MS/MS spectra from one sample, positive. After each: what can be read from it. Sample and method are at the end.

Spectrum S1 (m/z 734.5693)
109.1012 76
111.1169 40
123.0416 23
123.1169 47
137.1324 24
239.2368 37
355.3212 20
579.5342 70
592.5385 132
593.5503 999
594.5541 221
phosphatidylethanolamine; PE 35:0; C40H80NO8P; [M+H]+. Sum composition; the individual chains are not resolved. Retention 8.1 min.
Assigned peaks: 109.1012 C8H13+ | 111.1169 C8H15+ | 123.1169 C9H15+ | 579.5342 C37H71O4+ (loss of C3H10NO4P) | 593.5503 C38H73O4+ (loss of C2H8NO4P)

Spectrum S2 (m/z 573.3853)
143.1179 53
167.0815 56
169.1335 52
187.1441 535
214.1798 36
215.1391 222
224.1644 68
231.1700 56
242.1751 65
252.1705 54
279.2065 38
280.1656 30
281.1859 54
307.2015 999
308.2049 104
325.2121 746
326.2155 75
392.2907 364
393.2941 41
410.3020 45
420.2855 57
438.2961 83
C28H53N4O8+; most likely C28H52N4O8 as [M+H]+. No structure assigned. Retention 5.8 min.
Assigned peaks: 143.1179 C7H15N2O+ | 167.0815 C8H11N2O2+ | 169.1335 C9H17N2O+ | 187.1441 C9H19N2O2+ | 215.1391 C10H19N2O3+ | 224.1644 C13H22NO2+ | 231.1700 C11H23N2O3+ | 242.1751 C13H24NO3+ | 252.1705 C13H22N3O2+ | 281.1859 C15H25N2O3+ | 307.2015 C17H27N2O3+ | 325.2121 C17H29N2O4+ | 392.2907 C22H38N3O3+ (loss of C6H15NO5) | 410.3020 C22H40N3O4+ (loss of C6H13NO4) | 438.2961 C23H40N3O5+ (loss of C5H13NO3)

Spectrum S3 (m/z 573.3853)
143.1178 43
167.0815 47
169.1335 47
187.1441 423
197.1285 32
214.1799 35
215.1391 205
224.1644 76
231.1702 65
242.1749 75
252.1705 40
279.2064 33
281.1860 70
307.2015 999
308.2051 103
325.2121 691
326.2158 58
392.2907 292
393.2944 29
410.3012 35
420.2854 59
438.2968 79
C28H53N4O8+; most likely C28H52N4O8 as [M+H]+. No structure assigned. Retention 5.9 min.
Assigned peaks: 143.1178 C7H15N2O+ | 167.0815 C8H11N2O2+ | 169.1335 C9H17N2O+ | 187.1441 C9H19N2O2+ | 215.1391 C10H19N2O3+ | 224.1644 C13H22NO2+ | 231.1702 C11H23N2O3+ | 242.1749 C13H24NO3+ | 281.1860 C15H25N2O3+ | 307.2015 C17H27N2O3+ | 325.2121 C17H29N2O4+ | 392.2907 C22H38N3O3+ (loss of C6H15NO5) | 438.2968 C23H40N3O5+ (loss of C5H13NO3)

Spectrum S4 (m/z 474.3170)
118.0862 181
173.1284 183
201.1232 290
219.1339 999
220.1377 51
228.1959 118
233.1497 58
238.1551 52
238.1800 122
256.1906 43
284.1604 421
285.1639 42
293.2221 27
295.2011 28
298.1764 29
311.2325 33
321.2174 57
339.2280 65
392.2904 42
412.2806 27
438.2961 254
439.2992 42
C23H44N3O7+; most likely C23H43N3O7 as [M+H]+. No structure assigned. Retention 5.7 min.
Ranked candidates for C23H43N3O7 [M+H]+: CCCCCCCCCC(=O)NC(C(=O)NC(C(=O)NC(C(=O)O)C(C)C)C(C)O)C(C)O (in silico): 0.21 | none of these: 0.79
Assigned peaks: 118.0862 C5H12NO2+ | 173.1284 C8H17N2O2+ | 219.1339 C9H19N2O4+ | 228.1959 C13H26NO2+ | 233.1497 C10H21N2O4+ | 238.1551 C12H20N3O2+ | 238.1800 C14H24NO2+ | 256.1906 C14H26NO3+ | 284.1604 C13H22N3O4+ (loss of C10H22O3) | 339.2280 C18H31N2O4+ (loss of C5H13NO3) | 392.2904 C22H38N3O3+ (loss of CH6O4) | 438.2961 C23H40N3O5+ (loss of 2 H2O)

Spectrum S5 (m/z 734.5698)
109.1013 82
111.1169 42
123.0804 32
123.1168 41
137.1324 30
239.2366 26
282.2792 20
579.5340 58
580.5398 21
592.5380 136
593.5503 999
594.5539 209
Lipid: PE 35:0 (C40H80NO8P, [M+H]+). Only the total of carbons and double bonds is known. Retention 8.0 min.
Assigned peaks: 109.1013 C8H13+ | 111.1169 C8H15+ | 123.1168 C9H15+ | 579.5340 C37H71O4+ (loss of C3H10NO4P) | 593.5503 C38H73O4+ (loss of C2H8NO4P)

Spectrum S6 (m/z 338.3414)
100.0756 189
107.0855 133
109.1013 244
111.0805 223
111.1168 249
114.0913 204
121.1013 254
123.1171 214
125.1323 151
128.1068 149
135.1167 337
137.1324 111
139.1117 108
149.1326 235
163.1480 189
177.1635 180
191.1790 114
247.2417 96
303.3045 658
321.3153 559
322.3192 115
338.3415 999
[M+H]+ of C22H43NO. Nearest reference: FA 22:1 amide; the fit is partial. Compound class: fatty acid amide. Retention 9.0 min.
Assigned peaks: 109.1013 C8H13+ | 111.1168 C8H15+ | 114.0913 C6H12NO+ | 121.1013 C9H13+ | 123.1171 C9H15+ | 125.1323 C9H17+ | 128.1068 C7H14NO+ | 135.1167 C10H15+ | 137.1324 C10H17+ | 139.1117 C9H15O+ (loss of C13H29N) | 149.1326 C11H17+ (loss of C11H27NO) | 163.1480 C12H19+ (loss of C10H25NO) | 177.1635 C13H21+ (loss of C9H23NO) | 303.3045 C22H39+ (loss of H2O + NH3) | 321.3153 C22H41O+ (loss of NH3) | 338.3415 precursor

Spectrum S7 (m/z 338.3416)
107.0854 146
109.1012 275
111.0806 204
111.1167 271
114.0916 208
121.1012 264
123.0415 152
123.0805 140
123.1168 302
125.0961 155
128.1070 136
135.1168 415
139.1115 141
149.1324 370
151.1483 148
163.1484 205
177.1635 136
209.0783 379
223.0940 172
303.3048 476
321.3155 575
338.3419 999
Tentative: FA 22:1 amide (C22H43NO, [M+H]+). (fatty acid amide). Retention 8.3 min.
Assigned peaks: 107.0854 C8H11+ | 109.1012 C8H13+ | 111.1167 C8H15+ | 114.0916 C6H12NO+ | 121.1012 C9H13+ | 123.1168 C9H15+ | 125.0961 C8H13O+ | 128.1070 C7H14NO+ | 135.1168 C10H15+ | 139.1115 C9H15O+ (loss of C13H29N) | 149.1324 C11H17+ (loss of C11H27NO) | 163.1484 C12H19+ (loss of C10H25NO) | 177.1635 C13H21+ (loss of C9H23NO) | 303.3048 C22H39+ (loss of H2O + NH3) | 321.3155 C22H41O+ (loss of NH3) | 338.3419 precursor

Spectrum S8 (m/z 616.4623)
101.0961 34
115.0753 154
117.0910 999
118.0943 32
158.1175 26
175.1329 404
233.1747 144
PPG (10), CC(O)COC(C)COC(C)COC(C)COC(C)COC(C)COC(C)COC(C)COC(C)COC(C)CO or a close isomer (C30H62O11, [M+NH4]+). Likely class: Organooxygen compounds. Retention 6.0 min.
Ranked candidates for C30H62O11 [M+NH4]+: PPG (10), CC(O)COC(C)COC(C)COC(C)COC(C)COC(C)COC(C)COC(C)COC(C)COC(C)CO: 0.48 | CC(O)COC(C)COC(C)COC(C)COC(C)COCC(C)OCC(C)OCC(C)OCC(C)OCC(C)O: 0.10 | none of these: 0.42
Assigned peaks: 115.0753 C6H11O2+ | 117.0910 C6H13O2+ | 175.1329 C9H19O3+ | 233.1747 C12H25O4+

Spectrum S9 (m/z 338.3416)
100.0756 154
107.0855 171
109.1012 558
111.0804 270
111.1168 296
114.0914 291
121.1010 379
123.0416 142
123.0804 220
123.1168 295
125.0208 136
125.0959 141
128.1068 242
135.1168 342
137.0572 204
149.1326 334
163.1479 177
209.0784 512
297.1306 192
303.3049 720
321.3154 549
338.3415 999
Level 3: C22H43NO | [M+H]+ | FA 22:1 amide or isomer. Double-bond position and branching are not determined. Class: fatty acid amide. Retention 8.2 min.
Assigned peaks: 100.0756 C5H10NO+ | 107.0855 C8H11+ | 109.1012 C8H13+ | 111.1168 C8H15+ | 114.0914 C6H12NO+ | 121.1010 C9H13+ | 123.1168 C9H15+ | 125.0959 C8H13O+ | 128.1068 C7H14NO+ | 135.1168 C10H15+ | 149.1326 C11H17+ (loss of C11H27NO) | 163.1479 C12H19+ (loss of C10H25NO) | 303.3049 C22H39+ (loss of H2O + NH3) | 321.3154 C22H41O+ (loss of NH3) | 338.3415 precursor

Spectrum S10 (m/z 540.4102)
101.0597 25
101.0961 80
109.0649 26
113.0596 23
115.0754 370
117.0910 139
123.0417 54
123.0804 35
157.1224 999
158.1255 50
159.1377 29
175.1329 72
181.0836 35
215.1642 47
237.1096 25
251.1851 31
C27H58NO9+; most likely C27H54O9 as [M+NH4]+. No structure assigned. Likely class: Organooxygen compounds. Retention 6.9 min.
Ranked candidates for C27H54O9 [M+NH4]+: C=CCOCC(C)OCC(C)OCC(C)OCC(C)OCC(C)OCC(C)OCC(C)OCC(C)O (in silico): 0.14 | C=CCOC(C)COC(C)COC(C)COC(C)COC(C)COC(C)COC(C)COC(C)CO (in silico): 0.04 | none of these: 0.82
Assigned peaks: 101.0961 C6H13O+ | 115.0754 C6H11O2+ | 117.0910 C6H13O2+ | 157.1224 C9H17O2+ | 175.1329 C9H19O3+ | 215.1642 C12H23O3+

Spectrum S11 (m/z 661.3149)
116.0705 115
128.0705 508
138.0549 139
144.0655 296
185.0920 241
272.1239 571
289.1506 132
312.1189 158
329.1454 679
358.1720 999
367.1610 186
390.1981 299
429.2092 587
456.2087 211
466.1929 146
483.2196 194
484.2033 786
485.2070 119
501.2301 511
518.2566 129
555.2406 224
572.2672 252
C26H45N8O12+; most likely C26H44N8O12 as [M+H]+. No structure assigned. Likely class: Carboxylic acids and derivatives. Retention 6.0 min.
Assigned peaks: 116.0705 C5H10NO2+ | 128.0705 C6H10NO2+ | 138.0549 C7H8NO2+ | 144.0655 C6H10NO3+ | 185.0920 C8H13N2O3+ | 272.1239 C11H18N3O5+ | 484.2033 C20H30N5O9+ (loss of C6H15N3O3) | 501.2301 C20H33N6O9+ (loss of C6H12N2O3) | 518.2566 C20H36N7O9+ (loss of C6H9NO3) | 555.2406 C23H35N6O10+ (loss of C3H10N2O2) | 572.2672 C23H38N7O10+ (loss of C3H7NO2)

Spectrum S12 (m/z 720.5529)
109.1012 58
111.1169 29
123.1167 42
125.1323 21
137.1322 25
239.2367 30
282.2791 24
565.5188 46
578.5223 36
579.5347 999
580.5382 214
[M+H]+ of PE 34:0, C39H78NO8P (rule-based lipid annotation). Retention 7.8 min.
Assigned peaks: 109.1012 C8H13+ | 123.1167 C9H15+ | 565.5188 C36H69O4+ (loss of C3H10NO4P) | 579.5347 C37H71O4+ (loss of C2H8NO4P)

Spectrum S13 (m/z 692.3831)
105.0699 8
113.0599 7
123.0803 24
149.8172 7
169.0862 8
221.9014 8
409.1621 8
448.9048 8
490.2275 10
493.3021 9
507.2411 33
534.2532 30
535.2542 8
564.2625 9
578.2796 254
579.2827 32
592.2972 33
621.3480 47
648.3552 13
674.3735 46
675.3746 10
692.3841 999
C32H55N5NaO10+; most likely C32H55N5O10 as [M+Na]+. No structure assigned. Another ion of the same compound would help confirm this. Retention 5.9 min.
Assigned peaks: 123.0803 C8H11O+ | 490.2275 C21H33N5NaO7+ | 507.2411 C22H36N4NaO8+ (loss of C10H19NO2) | 534.2532 C23H37N5NaO8+ (loss of C9H18O2) | 578.2796 C25H41N5NaO9+ (loss of C7H14O) | 648.3552 C30H51N5NaO9+ (loss of C2H4O) | 674.3735 C32H53N5NaO9+ (loss of H2O) | 692.3841 precursor

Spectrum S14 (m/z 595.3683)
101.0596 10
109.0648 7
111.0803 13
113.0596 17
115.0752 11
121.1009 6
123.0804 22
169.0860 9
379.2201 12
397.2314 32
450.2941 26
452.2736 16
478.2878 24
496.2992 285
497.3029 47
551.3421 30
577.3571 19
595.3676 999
C28H52N4NaO8+; most likely C28H52N4O8 as [M+Na]+. No structure assigned. Retention 6.0 min.
Assigned peaks: 111.0803 C7H11O+ | 113.0596 C6H9O2+ | 123.0804 C8H11O+ | 397.2314 C18H34N2NaO6+ (loss of C10H18N2O2) | 478.2878 C23H41N3NaO6+ (loss of C5H11NO2) | 496.2992 C23H43N3NaO7+ (loss of C5H9NO) | 577.3571 C28H50N4NaO7+ (loss of H2O) | 595.3676 precursor

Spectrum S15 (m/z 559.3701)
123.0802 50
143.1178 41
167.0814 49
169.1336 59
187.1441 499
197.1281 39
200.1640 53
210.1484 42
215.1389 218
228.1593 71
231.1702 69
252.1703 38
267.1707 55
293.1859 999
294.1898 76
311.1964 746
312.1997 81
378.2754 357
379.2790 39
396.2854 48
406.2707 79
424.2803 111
Composition C27H51N4O8+; not identified further. Retention 5.4 min.
Assigned peaks: 123.0802 C8H11O+ | 143.1178 C7H15N2O+ | 167.0814 C8H11N2O2+ | 169.1336 C9H17N2O+ | 187.1441 C9H19N2O2+ | 200.1640 C11H22NO2+ | 210.1484 C12H20NO2+ | 215.1389 C10H19N2O3+ | 228.1593 C12H22NO3+ | 231.1702 C11H23N2O3+ | 267.1707 C14H23N2O3+ | 293.1859 C16H25N2O3+ | 311.1964 C16H27N2O4+ | 378.2754 C21H36N3O3+ (loss of C6H15NO5) | 396.2854 C21H38N3O4+ (loss of C6H13NO4) | 424.2803 C22H38N3O5+ (loss of C5H13NO3)

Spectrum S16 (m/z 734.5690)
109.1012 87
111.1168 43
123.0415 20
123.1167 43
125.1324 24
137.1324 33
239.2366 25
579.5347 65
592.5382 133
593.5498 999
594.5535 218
phosphatidylethanolamine; PE 35:0; C40H80NO8P; [M+H]+. Retention 8.2 min.
Assigned peaks: 109.1012 C8H13+ | 111.1168 C8H15+ | 123.1167 C9H15+ | 579.5347 C37H71O4+ (loss of C3H10NO4P) | 593.5498 C38H73O4+ (loss of C2H8NO4P)

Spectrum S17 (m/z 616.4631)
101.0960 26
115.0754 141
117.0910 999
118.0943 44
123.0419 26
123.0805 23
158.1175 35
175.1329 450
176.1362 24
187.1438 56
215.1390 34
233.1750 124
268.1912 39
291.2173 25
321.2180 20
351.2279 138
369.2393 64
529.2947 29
PPG (10), CC(O)COC(C)COC(C)COC(C)COC(C)COC(C)COC(C)COC(C)COC(C)COC(C)CO or a close isomer (C30H62O11, [M+NH4]+). Likely class: Organooxygen compounds. Retention 5.9 min.
Ranked candidates for C30H62O11 [M+NH4]+: PPG (10), CC(O)COC(C)COC(C)COC(C)COC(C)COC(C)COC(C)COC(C)COC(C)COC(C)CO: 0.46 | CC(O)COC(C)COC(C)COC(C)COC(C)COCC(C)OCC(C)OCC(C)OCC(C)OCC(C)O: 0.10 | none of these: 0.44
Assigned peaks: 115.0754 C6H11O2+ | 117.0910 C6H13O2+ | 175.1329 C9H19O3+ | 233.1750 C12H25O4+

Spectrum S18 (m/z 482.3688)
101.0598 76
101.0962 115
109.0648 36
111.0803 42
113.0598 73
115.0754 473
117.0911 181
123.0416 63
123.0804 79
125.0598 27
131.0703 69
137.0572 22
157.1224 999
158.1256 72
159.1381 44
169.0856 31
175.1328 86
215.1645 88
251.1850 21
C24H52NO8+; most likely C24H48O8 as [M+NH4]+. No structure assigned. Likely class: Organooxygen compounds. Retention 6.4 min.
Ranked candidates for C24H48O8 [M+NH4]+: C=CCOCC(C)OCC(C)OCC(C)OCC(C)OCC(C)OCC(C)OCC(C)O (in silico): 0.17 | none of these: 0.83
Assigned peaks: 101.0598 C5H9O2+ | 101.0962 C6H13O+ | 111.0803 C7H11O+ | 113.0598 C6H9O2+ | 115.0754 C6H11O2+ | 117.0911 C6H13O2+ | 123.0804 C8H11O+ | 131.0703 C6H11O3+ | 157.1224 C9H17O2+ | 159.1381 C9H19O2+ | 175.1328 C9H19O3+ | 215.1645 C12H23O3+

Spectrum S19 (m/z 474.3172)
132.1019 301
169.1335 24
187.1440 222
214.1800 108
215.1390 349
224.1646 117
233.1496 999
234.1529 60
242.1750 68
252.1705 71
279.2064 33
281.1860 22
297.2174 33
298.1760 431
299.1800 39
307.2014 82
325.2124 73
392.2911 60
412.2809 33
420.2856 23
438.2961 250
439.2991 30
C23H44N3O7+; most likely C23H43N3O7 as [M+H]+. No structure assigned. Retention 5.5 min.
Assigned peaks: 132.1019 C6H14NO2+ | 187.1440 C9H19N2O2+ | 214.1800 C12H24NO2+ | 215.1390 C10H19N2O3+ | 224.1646 C13H22NO2+ | 233.1496 C10H21N2O4+ | 242.1750 C13H24NO3+ | 252.1705 C13H22N3O2+ | 298.1760 C14H24N3O4+ (loss of C9H20O3) | 325.2124 C17H29N2O4+ (loss of C6H15NO3) | 392.2911 C22H38N3O3+ (loss of CH6O4) | 438.2961 C23H40N3O5+ (loss of 2 H2O)

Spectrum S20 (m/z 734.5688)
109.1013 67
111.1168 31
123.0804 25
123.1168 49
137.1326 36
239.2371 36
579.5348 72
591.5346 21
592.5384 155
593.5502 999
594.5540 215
[M+H]+ of PE 35:0, C40H80NO8P (rule-based lipid annotation). Only the total of carbons and double bonds is known. Retention 8.3 min.
Assigned peaks: 109.1013 C8H13+ | 123.1168 C9H15+ | 579.5348 C37H71O4+ (loss of C3H10NO4P) | 593.5502 C38H73O4+ (loss of C2H8NO4P)

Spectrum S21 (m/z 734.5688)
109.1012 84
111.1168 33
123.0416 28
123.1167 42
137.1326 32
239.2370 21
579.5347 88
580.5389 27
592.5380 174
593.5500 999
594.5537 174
Lipid: PE 35:0 (C40H80NO8P, [M+H]+). Retention 8.5 min.
Assigned peaks: 109.1012 C8H13+ | 123.1167 C9H15+ | 579.5347 C37H71O4+ (loss of C3H10NO4P) | 593.5500 C38H73O4+ (loss of C2H8NO4P)

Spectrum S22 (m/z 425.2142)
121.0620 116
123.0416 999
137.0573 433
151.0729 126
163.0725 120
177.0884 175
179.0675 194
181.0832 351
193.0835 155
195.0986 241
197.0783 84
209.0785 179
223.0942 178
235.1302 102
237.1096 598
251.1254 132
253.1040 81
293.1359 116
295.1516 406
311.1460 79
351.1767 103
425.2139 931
C20H34NaO8+; most likely C20H34O8 as [M+Na]+. No structure assigned. Retention 10.6 min.
Assigned peaks: 121.0620 C6H10NaO+ | 123.0416 C5H8NaO2+ | 137.0573 C6H10NaO2+ | 151.0729 C7H12NaO2+ | 163.0725 C8H12NaO2+ | 177.0884 C9H14NaO2+ | 179.0675 C8H12NaO3+ | 181.0832 C8H14NaO3+ | 193.0835 C9H14NaO3+ | 195.0986 C9H16NaO3+ | 197.0783 C8H14NaO4+ | 209.0785 C9H14NaO4+ | 223.0942 C10H16NaO4+ | 235.1302 C12H20NaO3+ (loss of C8H14O5) | 237.1096 C11H18NaO4+ (loss of C9H16O4) | 251.1254 C12H20NaO4+ (loss of C8H14O4) | 253.1040 C11H18NaO5+ (loss of C9H16O3) | 293.1359 C14H22NaO5+ (loss of C6H12O3) | 295.1516 C14H24NaO5+ (loss of C6H10O3) | 311.1460 C14H24NaO6+ (loss of C6H10O2) | 351.1767 C17H28NaO6+ (loss of C3H6O2) | 425.2139 precursor

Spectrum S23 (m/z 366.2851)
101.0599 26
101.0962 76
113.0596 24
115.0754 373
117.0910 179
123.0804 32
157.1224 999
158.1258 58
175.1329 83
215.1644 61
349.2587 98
C18H40NO6+; most likely C18H36O6 as [M+NH4]+. No structure assigned. Retention 5.3 min.
Ranked candidates for C18H36O6 [M+NH4]+: 1,5,9,13,17,21-hexaoxacyclotetracosane, C1COCCCOCCCOCCCOCCCOCCCOC1: 0.08 | CC1COC(C)COC(C)COC(C)COC(C)COC(C)CO1: 0.08 | none of these: 0.84
Assigned peaks: 101.0962 C6H13O+ | 115.0754 C6H11O2+ | 117.0910 C6H13O2+ | 157.1224 C9H17O2+ | 175.1329 C9H19O3+ (loss of C9H21NO3) | 349.2587 C18H37O6+ (loss of NH3)

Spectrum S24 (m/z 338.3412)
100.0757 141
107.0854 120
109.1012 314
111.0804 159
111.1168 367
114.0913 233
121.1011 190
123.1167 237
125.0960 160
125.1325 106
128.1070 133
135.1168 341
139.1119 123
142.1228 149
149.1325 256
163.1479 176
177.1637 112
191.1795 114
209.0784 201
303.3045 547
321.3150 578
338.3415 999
C22H43NO, [M+H]+: FA 22:1 amide or an isomer (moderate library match). Belongs to fatty acid amide. Retention 8.5 min.
Assigned peaks: 109.1012 C8H13+ | 111.1168 C8H15+ | 114.0913 C6H12NO+ | 121.1011 C9H13+ | 123.1167 C9H15+ | 125.1325 C9H17+ | 128.1070 C7H14NO+ | 135.1168 C10H15+ | 139.1119 C9H15O+ (loss of C13H29N) | 142.1228 C8H16NO+ (loss of C14H28) | 149.1325 C11H17+ (loss of C11H27NO) | 163.1479 C12H19+ (loss of C10H25NO) | 177.1637 C13H21+ (loss of C9H23NO) | 303.3045 C22H39+ (loss of H2O + NH3) | 321.3150 C22H41O+ (loss of NH3) | 338.3415 precursor

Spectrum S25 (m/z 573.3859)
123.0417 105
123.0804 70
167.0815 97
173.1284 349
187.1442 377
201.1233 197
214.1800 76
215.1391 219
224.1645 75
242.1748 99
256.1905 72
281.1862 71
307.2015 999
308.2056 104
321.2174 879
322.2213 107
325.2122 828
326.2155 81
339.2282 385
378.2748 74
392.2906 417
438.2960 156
C28H53N4O8+; most likely C28H52N4O8 as [M+H]+. No structure assigned. Retention 6.0 min.
Assigned peaks: 123.0804 C8H11O+ | 167.0815 C8H11N2O2+ | 173.1284 C8H17N2O2+ | 187.1442 C9H19N2O2+ | 214.1800 C12H24NO2+ | 215.1391 C10H19N2O3+ | 224.1645 C13H22NO2+ | 242.1748 C13H24NO3+ | 256.1905 C14H26NO3+ | 281.1862 C15H25N2O3+ | 307.2015 C17H27N2O3+ | 321.2174 C18H29N2O3+ | 325.2122 C17H29N2O4+ | 339.2282 C18H31N2O4+ | 378.2748 C21H36N3O3+ (loss of C7H17NO5) | 392.2906 C22H38N3O3+ (loss of C6H15NO5) | 438.2960 C23H40N3O5+ (loss of C5H13NO3)

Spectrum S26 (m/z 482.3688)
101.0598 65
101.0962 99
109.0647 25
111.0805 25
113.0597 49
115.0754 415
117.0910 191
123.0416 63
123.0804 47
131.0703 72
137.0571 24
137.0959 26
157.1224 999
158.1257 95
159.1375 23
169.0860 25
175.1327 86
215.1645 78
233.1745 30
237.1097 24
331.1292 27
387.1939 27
C24H52NO8+; most likely C24H48O8 as [M+NH4]+. No structure assigned. Likely class: Organooxygen compounds. Retention 6.6 min.
Ranked candidates for C24H48O8 [M+NH4]+: C=CCOCC(C)OCC(C)OCC(C)OCC(C)OCC(C)OCC(C)OCC(C)O (in silico): 0.17 | none of these: 0.83
Assigned peaks: 101.0598 C5H9O2+ | 101.0962 C6H13O+ | 113.0597 C6H9O2+ | 115.0754 C6H11O2+ | 117.0910 C6H13O2+ | 123.0804 C8H11O+ | 131.0703 C6H11O3+ | 157.1224 C9H17O2+ | 175.1327 C9H19O3+ | 215.1645 C12H23O3+

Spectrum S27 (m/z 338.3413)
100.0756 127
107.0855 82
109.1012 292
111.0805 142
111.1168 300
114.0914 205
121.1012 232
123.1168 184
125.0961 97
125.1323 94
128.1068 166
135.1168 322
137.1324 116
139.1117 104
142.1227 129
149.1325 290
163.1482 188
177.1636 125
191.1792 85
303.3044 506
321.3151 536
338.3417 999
FA 22:1 amide, C22H43NO, [M+H]+ (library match). The chain is known only by its carbons and double bonds. Compound class: fatty acid amide. Retention 8.9 min.
Assigned peaks: 109.1012 C8H13+ | 111.1168 C8H15+ | 114.0914 C6H12NO+ | 121.1012 C9H13+ | 123.1168 C9H15+ | 125.1323 C9H17+ | 128.1068 C7H14NO+ | 135.1168 C10H15+ | 137.1324 C10H17+ | 139.1117 C9H15O+ (loss of C13H29N) | 142.1227 C8H16NO+ (loss of C14H28) | 149.1325 C11H17+ (loss of C11H27NO) | 163.1482 C12H19+ (loss of C10H25NO) | 177.1636 C13H21+ (loss of C9H23NO) | 303.3044 C22H39+ (loss of H2O + NH3) | 321.3151 C22H41O+ (loss of NH3) | 338.3417 precursor

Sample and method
Organism or sample type: Streptomyces sp.
Acquired on: Q Exactive
Sample: extract: methanol; medium: ISP-2 agar; material: culture extract; time: 14 days; method: C18 reversed phase, positive mode DDA, Q Exactive
Dataset: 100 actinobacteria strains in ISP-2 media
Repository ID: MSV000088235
